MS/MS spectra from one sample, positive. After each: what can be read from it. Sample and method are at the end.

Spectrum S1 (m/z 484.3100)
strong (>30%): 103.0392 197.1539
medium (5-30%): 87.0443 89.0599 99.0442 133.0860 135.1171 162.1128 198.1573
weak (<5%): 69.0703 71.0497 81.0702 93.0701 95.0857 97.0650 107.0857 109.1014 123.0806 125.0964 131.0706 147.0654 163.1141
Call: The ion is C22H46NO10+. Eluted at 3.2 min.
Annotated peaks: m/z 87.0443 C4H7O2+; m/z 89.0599 C4H9O2+; m/z 93.0701 C7H9+; m/z 95.0857 C7H11+; m/z 99.0442 C5H7O2+; m/z 103.0392 C4H7O3+; m/z 133.0860 C6H13O3+; m/z 135.1171 C10H15+; m/z 147.0654 C6H11O4+; m/z 162.1128 C7H16NO3+; m/z 197.1539 C12H21O2+

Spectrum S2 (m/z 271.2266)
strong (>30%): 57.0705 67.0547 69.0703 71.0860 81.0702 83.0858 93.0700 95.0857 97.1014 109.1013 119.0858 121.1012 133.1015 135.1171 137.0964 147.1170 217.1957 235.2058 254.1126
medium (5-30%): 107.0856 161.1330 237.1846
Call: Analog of FA 18:1;O2; mass difference -44.0262, -C2H4O. Likely C16H30O3, observed as [M+H]+. The scaffold is a hypothesis. Eluted at 3.9 min.
Annotated peaks: m/z 57.0705 C4H9+; m/z 67.0547 C5H7+; m/z 69.0703 C5H9+; m/z 71.0860 C5H11+; m/z 81.0702 C6H9+; m/z 83.0858 C6H11+; m/z 93.0700 C7H9+; m/z 95.0857 C7H11+; m/z 97.1014 C7H13+; m/z 107.0856 C8H11+; m/z 109.1013 C8H13+; m/z 119.0858 C9H11+; m/z 121.1012 C9H13+; m/z 133.1015 C10H13+; m/z 135.1171 C10H15+; m/z 147.1170 C11H15+; m/z 217.1957 C16H25+ (3 H2O lost); m/z 235.2058 C16H27O+ (2 H2O lost)

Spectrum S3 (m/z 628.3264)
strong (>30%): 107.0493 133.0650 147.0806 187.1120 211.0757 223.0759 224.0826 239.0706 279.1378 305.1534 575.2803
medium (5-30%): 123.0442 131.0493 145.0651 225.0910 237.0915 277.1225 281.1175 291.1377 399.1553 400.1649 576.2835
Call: C38H46NO7+; most likely C38H42O7 as [M+NH4]+. No structure assigned. Eluted at 4.0 min.
Annotated peaks: m/z 107.0493 C7H7O+; m/z 123.0442 C7H7O2+; m/z 131.0493 C9H7O+; m/z 133.0650 C9H9O+; m/z 145.0651 C10H9O+; m/z 147.0806 C10H11O+; m/z 187.1120 C13H15O+; m/z 211.0757 C14H11O2+; m/z 223.0759 C15H11O2+; m/z 224.0826 C15H12O2+•; m/z 225.0910 C15H13O2+; m/z 237.0915 C16H13O2+; m/z 239.0706 C15H11O3+; m/z 277.1225 C19H17O2+; m/z 279.1378 C19H19O2+; m/z 281.1175 C18H17O3+; m/z 291.1377 C20H19O2+; m/z 305.1534 C21H21O2+; m/z 400.1649 C26H24O4+•; m/z 575.2803 C38H39O5+ (2 H2O + NH3 lost)
Possible structures for C38H42O7 [M+NH4]+ (probability): Oc1ccc(C=CC(C(O)CCCc2ccc(O)cc2)C2C(O)CC(CCc3ccc(O)cc3)OC2c2ccc(O)cc2)cc1 0.11; not listed 0.89

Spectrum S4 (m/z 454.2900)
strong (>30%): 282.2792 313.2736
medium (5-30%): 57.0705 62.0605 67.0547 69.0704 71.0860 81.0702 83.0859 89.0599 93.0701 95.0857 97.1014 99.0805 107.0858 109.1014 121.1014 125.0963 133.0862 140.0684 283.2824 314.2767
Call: C21H44NO7P, [M+H]+: LPE 16:0 or an isomer (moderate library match). Eluted at 4.0 min.
Annotated peaks: m/z 57.0705 C4H9+; m/z 62.0605 C2H8NO+; m/z 67.0547 C5H7+; m/z 69.0704 C5H9+; m/z 71.0860 C5H11+; m/z 81.0702 C6H9+; m/z 83.0859 C6H11+; m/z 89.0599 C4H9O2+; m/z 93.0701 C7H9+; m/z 95.0857 C7H11+; m/z 97.1014 C7H13+; m/z 107.0858 C8H11+; m/z 109.1014 C8H13+; m/z 121.1014 C9H13+; m/z 282.2792 C18H36NO+; m/z 313.2736 C19H37O3+

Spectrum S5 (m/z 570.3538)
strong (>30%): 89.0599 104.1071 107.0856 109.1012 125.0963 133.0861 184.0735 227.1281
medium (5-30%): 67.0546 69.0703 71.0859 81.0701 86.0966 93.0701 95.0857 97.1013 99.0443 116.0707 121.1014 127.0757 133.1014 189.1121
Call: Lipid: LPC 22:5 (C30H52NO7P, [M+H]+). The chain is known only by its carbons and double bonds. Eluted at 4.1 min.
Annotated peaks: m/z 67.0546 C5H7+; m/z 69.0703 C5H9+; m/z 71.0859 C5H11+; m/z 81.0701 C6H9+; m/z 86.0966 C5H12N+; m/z 93.0701 C7H9+; m/z 95.0857 C7H11+; m/z 97.1013 C7H13+; m/z 99.0443 C5H7O2+; m/z 104.1071 C5H14NO+; m/z 107.0856 C8H11+; m/z 109.1012 C8H13+; m/z 116.0707 C5H10NO2+; m/z 121.1014 C9H13+; m/z 125.0963 C8H13O+; m/z 127.0757 C7H11O2+; m/z 133.1014 C10H13+; m/z 184.0735 C5H15NO4P+; m/z 189.1121 C9H17O4+; m/z 227.1281 C12H19O4+

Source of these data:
Organism: Homo sapiens
Mass spectrometer: Q Exactive
Sample: method: C18 reverse phase, positive ESI, Q Exactive; material: feces; time: day 2; extract: ethanol-water (9:1)
Tags: SEED, untargeted metabolomics, fecal
Repository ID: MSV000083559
